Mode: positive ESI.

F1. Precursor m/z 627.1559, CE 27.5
69.0344	5	C4H5O+
85.0291	20	C4H5O2+
97.0290	5	C5H5O2+
145.0496	5	C6H9O4+
153.0184	5	C7H5O4+
229.0499	5	C13H9O4+
303.0501	100	C15H11O7+
-> Neutral formula C27H30O17 ([M+H]+); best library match Quercetin 3-O-sophoroside, SMILES O=c1c(OC2OC(CO)C(O)C(O)C2OC2OC(CO)C(O)C(O)C2O)c(-c2ccc(O)c(O)c2)oc2cc(O)cc(O)c12. Could also be O=c1c(OC2OC(CO)C(OC3OC(CO)C(O)C(O)C3O)C(O)C2O)c(-c2ccc(O)c(O)c2)oc2cc(O)cc(O)c12.

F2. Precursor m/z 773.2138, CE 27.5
85.0291	13	C4H5O2+
287.0552	100	C15H11O6+
449.1084	12	C21H21O11+
-> Composition C33H41O21+; not identified further. Estimated probability 1.00.

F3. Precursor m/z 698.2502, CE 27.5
61.0293	9	C2H5O2+
69.0343	15	C4H5O+
81.0342	7	C5H5O+
85.0291	100	C4H5O2+
91.0396	7	C3H7O3+
97.0290	25	C5H5O2+
109.0288	9	C6H5O2+
127.0392	31	C6H7O3+
145.0285	5	C9H5O2+
145.0496	60	C6H9O4+
163.0602	30	C6H11O5+
177.0547	12	C10H9O3+
195.0656	5	C10H11O4+
325.1131	6	C12H21O10+
-> Ion C28H44NO19+, likely [M+NH4]+ of C28H40O19; structure open. Estimated probability 0.99.
Chance of each structure for C28H40O19 [M+NH4]+: 7% COc1cc(C=CC(=O)O)ccc1OC1OC(COC2OC(CO)C(O)C(O)C2O)C(O)C(O)C1OC1OC(CO)C(O)C(O)C1O (in silico); 3% COc1cc(C=CC(=O)O)ccc1OC1OC(COC2OC(COC3OC(CO)C(O)C(O)C3O)C(O)C(O)C2O)C(O)C(O)C1O (in silico); 90% not listed

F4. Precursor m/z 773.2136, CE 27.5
85.0291	15	C4H5O2+
97.0290	4	C5H5O2+
145.0497	5	C6H9O4+
287.0552	100	C15H11O6+
449.1085	21	C21H21O11+
-> Composition C33H41O21+; not identified further. Estimated probability 1.00.

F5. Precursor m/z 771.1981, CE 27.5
71.0500	9	C4H7O+
85.0291	13	C4H5O2+
287.0550	100	C15H11O6+
463.0873	33	C21H19O12+
-> Ion C33H39O21+, likely [M+H]+ of C33H38O21; structure open. Class: Flavonoids. Estimated probability 0.97.

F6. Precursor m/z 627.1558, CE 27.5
85.0291	11	C4H5O2+
229.0499	4	C13H9O4+
303.0500	100	C15H11O7+
-> [M+H]+ of Quercetin 3-O-sophoroside (C27H30O17); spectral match. O=c1c(OC2OC(CO)C(O)C(O)C2OC2OC(CO)C(O)C(O)C2O)c(-c2ccc(O)c(O)c2)oc2cc(O)cc(O)c12 Alternative with the same formula: O=c1c(OC2OC(CO)C(OC3OC(CO)C(O)C(O)C3O)C(O)C2O)c(-c2ccc(O)c(O)c2)oc2cc(O)cc(O)c12.

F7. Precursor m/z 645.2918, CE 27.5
136.0758	49	C8H10NO+
138.0917	43	C8H12NO+
166.0865	51	C9H12NO2+
204.0657	48	C11H10NO3+
279.1135	54	C17H15N2O2+
285.1232	65	C16H17N2O3+
297.1233	82	C17H17N2O3+
309.1235	39	C18H17N2O3+
337.1187	85	C19H17N2O4+
448.1858	53	C22H28N2O8+•
449.1956	50	C27H29O6+
450.2025	46	C25H28N3O5+
490.1975	97	C27H28N3O6+
613.2656	100	C34H37N4O7+ (CH4O lost)
-> Ion C35H41N4O8+, likely [M+H]+ of C35H40N4O8; structure open. Class: Tetrapyrroles and derivatives. Estimated probability 0.99.
Chance of each structure for C35H40N4O8 [M+H]+: 43% C=CC1=C(C)C(Cc2[nH]c(C3c4[nH]c(Cc5[nH]c(C=O)c(C)c5CCO)c(C)c4C(=O)C3C(=O)OC)c(CCC(=O)O)c2C)NC1=O; 57% not listed

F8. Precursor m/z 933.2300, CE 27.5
91.0548	5	C7H7+
97.0290	5	C5H5O2+
119.0495	15	C8H7O+
147.0441	77	C9H7O2+
287.0550	100	C15H11O6+
309.0970	9	C15H17O7+
463.0872	30	C21H19O12+
-> Composition C42H45O24+; not identified further. Estimated probability 0.99.

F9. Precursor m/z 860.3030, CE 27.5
61.0293	8	C2H5O2+
69.0343	14	C4H5O+
81.0342	6	C5H5O+
85.0291	100	C4H5O2+
91.0396	6	C3H7O3+
97.0290	26	C5H5O2+
99.0447	4	C5H7O2+
109.0288	9	C6H5O2+
127.0392	30	C6H7O3+
145.0496	61	C6H9O4+
163.0602	34	C6H11O5+
177.0548	6	C10H9O3+
289.0918	4	C12H17O8+
325.1130	24	C12H21O10+
-> Ion C34H54NO24+, likely [M+NH4]+ of C34H50O24; structure open. Class: Organooxygen compounds. Estimated probability 0.97.

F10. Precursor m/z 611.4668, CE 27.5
55.0552	13	C4H7+
67.0551	25	C5H7+
69.0707	13	C5H9+
79.0549	17	C6H7+
81.0706	24	C6H9+
91.0547	14	C7H7+
93.0705	18	C7H9+
95.0861	20	C7H11+
105.0704	17	C8H9+
119.0858	15	C9H11+
131.0858	17	C10H11+
143.0857	14	C11H11+
145.1013	17	C11H13+
611.4670	100	C39H63O5+ precursor
-> Composition C39H63O5+; not identified further. Estimated probability 0.99.

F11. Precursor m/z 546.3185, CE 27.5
81.0707	13	C6H9+
93.0705	8	C7H9+
95.0864	10	C7H11+
105.0704	8	C8H9+
107.0862	8	C8H11+
109.0652	9	C7H9O+
119.0861	11	C9H11+
123.0808	15	C8H11O+
133.1018	9	C10H13+
175.1487	8	C13H19+
179.1432	25	C12H19O+
289.2174	9	C19H29O2+
331.2635	14	C22H35O2+
405.3003	100	C25H41O4+
-> Composition C27H49NO8P+; not identified further. Estimated probability 0.96.

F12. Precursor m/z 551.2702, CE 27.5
93.0705	14	C7H9+
95.0862	16	C7H11+
99.0810	13	C6H11O+
107.0861	35	C8H11+
121.0652	13	C8H9O+
121.1015	25	C9H13+
133.1013	15	C10H13+
149.0963	47	C10H13O+
149.1327	17	C11H17+
151.1119	15	C10H15O+
163.1483	21	C12H19+
173.1328	15	C13H17+
191.1432	58	C13H19O+
209.1538	100	C13H21O2+
-> Composition C25H43O13+; not identified further. Estimated probability 1.00.

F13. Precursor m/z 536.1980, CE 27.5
61.0294	8	C2H5O2+
69.0343	16	C4H5O+
70.0660	6
81.0342	8	C5H5O+
85.0291	100	C4H5O2+
97.0291	27	C5H5O2+
109.0289	8	C6H5O2+
117.0341	9	C8H5O+
127.0393	27	C6H7O3+
145.0288	34	C9H5O2+
145.0497	40	C6H9O4+
163.0605	15	C6H11O5+
177.0549	83	C10H9O3+
195.0656	56	C10H11O4+
-> Ion C22H34NO14+, likely [M+NH4]+ of C22H30O14; structure open. Class: Organooxygen compounds. Estimated probability 0.97.
Chance of each structure for C22H30O14 [M+NH4]+: 7% COc1cc(C=CC(=O)O)ccc1OC1OC(COC2OC(CO)C(O)C(O)C2O)C(O)C(O)C1O (in silico); 4% COc1cc(C=CC(=O)O)ccc1OC1OC(CO)C(OC2OC(CO)C(O)C(O)C2O)C(O)C1O; 3% COc1cc(C=CC(=O)O)ccc1OC1OC(CO)C(O)C(O)C1OC1OC(CO)C(O)C(O)C1O (in silico); 86% not listed

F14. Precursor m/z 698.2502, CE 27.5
61.0293	8	C2H5O2+
69.0343	14	C4H5O+
81.0342	6	C5H5O+
85.0291	100	C4H5O2+
91.0396	5	C3H7O3+
97.0290	26	C5H5O2+
109.0288	8	C6H5O2+
127.0393	28	C6H7O3+
145.0296	9	C9H5O2+
145.0497	54	C6H9O4+
163.0603	28	C6H11O5+
177.0548	22	C10H9O3+
195.0654	9	C10H11O4+
325.1136	5	C12H21O10+
-> Ion C28H44NO19+, likely [M+NH4]+ of C28H40O19; structure open. Class: Organooxygen compounds. Estimated probability 0.99.
Chance of each structure for C28H40O19 [M+NH4]+: 7% COc1cc(C=CC(=O)O)ccc1OC1OC(COC2OC(CO)C(O)C(O)C2O)C(O)C(O)C1OC1OC(CO)C(O)C(O)C1O (in silico); 3% COc1cc(C=CC(=O)O)ccc1OC1OC(COC2OC(COC3OC(CO)C(O)C(O)C3O)C(O)C(O)C2O)C(O)C(O)C1O (in silico); 90% not listed

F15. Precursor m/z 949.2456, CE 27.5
85.0291	15	C4H5O2+
97.0290	5	C5H5O2+
145.0497	6	C6H9O4+
287.0551	100	C15H11O6+
463.0873	34	C21H19O12+
-> Composition C39H49O27+; not identified further. Estimated probability 0.99.

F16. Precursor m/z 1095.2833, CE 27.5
91.0548	7	C7H7+
97.0289	4	C5H5O2+
119.0494	15	C8H7O+
147.0441	81	C9H7O2+
287.0549	100	C15H11O6+
309.0968	12	C15H17O7+
463.0870	33	C21H19O12+
-> Composition C48H55O29+; not identified further. Estimated probability 0.97.

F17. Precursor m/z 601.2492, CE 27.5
69.0344	11	C4H5O+
79.0550	10	C6H7+
81.0342	13	C5H5O+
81.0706	11	C6H9+
85.0290	14	C4H5O2+
97.0290	13	C5H5O2+
107.0497	10	C7H7O+
107.0860	28	C8H11+
109.0289	23	C6H5O2+
121.1014	11	C9H13+
127.0393	27	C6H7O3+
133.1014	100	C10H13+
137.0962	65	C9H13O+
191.1432	97	C13H19O+
-> Composition C28H41O14+; not identified further. Estimated probability 0.99.

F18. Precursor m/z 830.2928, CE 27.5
61.0293	7	C2H5O2+
69.0344	15	C4H5O+
81.0343	6	C5H5O+
85.0291	100	C4H5O2+
91.0397	6	C3H7O3+
97.0290	25	C5H5O2+
109.0289	8	C6H5O2+
127.0393	29	C6H7O3+
145.0497	57	C6H9O4+
163.0603	24	C6H11O5+
325.1132	18	C12H21O10+
-> Ion C33H52NO23+, likely [M+NH4]+ of C33H48O23; structure open. Estimated probability 0.99.

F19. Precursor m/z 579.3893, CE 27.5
69.0707	23	C5H9+
81.0706	8	C6H9+
85.0291	16	C4H5O2+
105.0704	15	C8H9+
107.0860	8	C8H11+
115.0758	13	C6H11O2+
119.0859	9	C9H11+
147.1169	13	C11H15+
159.1170	10	C12H15+
161.1327	69	C12H17+
255.2112	32	C19H27+
273.2215	100	C19H29O+
417.3366	37
579.3895	7	C33H55O8+ precursor
-> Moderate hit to Timosaponin a1, CC1CCC2(OC1)OC1CC3C4CCC5CC(OC6OC(CO)C(O)C(O)C6O)CCC5(C)C4CCC3(C)C1C2C; C33H54O8 as [M+H]+. The formula is firmer than the structure.

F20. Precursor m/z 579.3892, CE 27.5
69.0707	21	C5H9+
85.0291	13	C4H5O2+
105.0704	14	C8H9+
107.0859	7	C8H11+
109.0653	7
115.0758	15	C6H11O2+
119.0858	8	C9H11+
147.1170	13	C11H15+
159.1169	10	C12H15+
161.1327	67	C12H17+
255.2110	32	C19H27+
273.2215	100	C19H29O+
417.3366	37
579.3898	8	C33H55O8+ precursor
-> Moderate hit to Timosaponin a1, CC1CCC2(OC1)OC1CC3C4CCC5CC(OC6OC(CO)C(O)C(O)C6O)CCC5(C)C4CCC3(C)C1C2C; C33H54O8 as [M+H]+. The formula is firmer than the structure.

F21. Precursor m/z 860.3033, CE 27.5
61.0293	7	C2H5O2+
69.0343	14	C4H5O+
81.0343	6	C5H5O+
85.0291	100	C4H5O2+
91.0396	6	C3H7O3+
97.0290	25	C5H5O2+
109.0288	8	C6H5O2+
127.0392	28	C6H7O3+
145.0497	60	C6H9O4+
163.0603	33	C6H11O5+
177.0548	8	C10H9O3+
289.0920	5	C12H17O8+
325.1131	20	C12H21O10+
-> Ion C34H54NO24+, likely [M+NH4]+ of C34H50O24; structure open. Estimated probability 0.97.

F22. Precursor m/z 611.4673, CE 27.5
55.0552	13	C4H7+
67.0551	29	C5H7+
79.0549	21	C6H7+
81.0706	32	C6H9+
91.0548	19	C7H7+
93.0705	23	C7H9+
95.0861	21	C7H11+
105.0704	20	C8H9+
107.0859	14	C8H11+
119.0859	14	C9H11+
131.0857	17	C10H11+
145.1013	13	C11H13+
159.1171	12	C12H15+
611.4669	100	C39H63O5+ precursor
-> Composition C39H63O5+; not identified further. Estimated probability 0.99.

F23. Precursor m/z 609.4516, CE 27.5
67.0551	23	C5H7+
79.0550	17	C6H7+
81.0706	24	C6H9+
91.0548	16	C7H7+
93.0706	17	C7H9+
95.0862	19	C7H11+
105.0704	15	C8H9+
119.0859	15	C9H11+
131.0858	14	C10H11+
143.0858	13	C11H11+
145.1013	14	C11H13+
183.1172	14	C14H15+
591.4412	13	C39H59O4+ (H2O lost)
609.4516	100	C39H61O5+ precursor
-> Composition C39H61O5+; not identified further. Estimated probability 0.95.

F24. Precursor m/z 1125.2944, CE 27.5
89.0392	5	C7H5+
117.0338	11	C8H5O+
145.0285	29	C9H5O2+
177.0547	62	C10H9O3+
287.0550	100	C15H11O6+
339.1075	11	C16H19O8+
463.0870	31	C21H19O12+
-> Composition C49H57O30+; not identified further. Class: Flavonoids. Estimated probability 0.94.

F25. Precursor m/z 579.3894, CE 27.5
69.0707	26	C5H9+
81.0706	8	C6H9+
85.0291	15	C4H5O2+
105.0704	17	C8H9+
107.0861	8	C8H11+
115.0757	16	C6H11O2+
119.0859	10	C9H11+
147.1169	16	C11H15+
159.1171	11	C12H15+
161.1327	73	C12H17+
255.2110	32	C19H27+
273.2213	100	C19H29O+
417.3365	41
579.3894	9	C33H55O8+ precursor
-> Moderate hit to Timosaponin a1, CC1CCC2(OC1)OC1CC3C4CCC5CC(OC6OC(CO)C(O)C(O)C6O)CCC5(C)C4CCC3(C)C1C2C; C33H54O8 as [M+H]+. The formula is firmer than the structure.

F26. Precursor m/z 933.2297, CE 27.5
91.0549	5	C7H7+
119.0496	14	C8H7O+
147.0442	65	C9H7O2+
287.0552	100	C15H11O6+
309.0970	4	C15H17O7+
463.0877	27	C21H19O12+
-> Composition C42H45O24+; not identified further. Estimated probability 0.99.

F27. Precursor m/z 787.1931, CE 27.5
85.0291	14	C4H5O2+
97.0291	4	C5H5O2+
287.0551	100	C15H11O6+
463.0874	23	C21H19O12+
-> Ion C33H39O22+, likely [M+H]+ of C33H38O22; structure open. Estimated probability 0.96.
Chance of each structure for C33H38O22 [M+H]+: 22% Kaempferol 3-sophoroside 7-glucuronide, O=C(O)C1OC(Oc2cc(O)c3c(=O)c(OC4OC(CO)C(O)C(O)C4OC4OC(CO)C(O)C(O)C4O)c(-c4ccc(O)cc4)oc3c2)C(O)C(O)C1O; 78% not listed

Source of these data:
Source given for the study: Allium macrostemon
MS platform: Q Exactive
Data set: Reference metabolome of Allium macrostemon, several tissues, redundant spectra removed
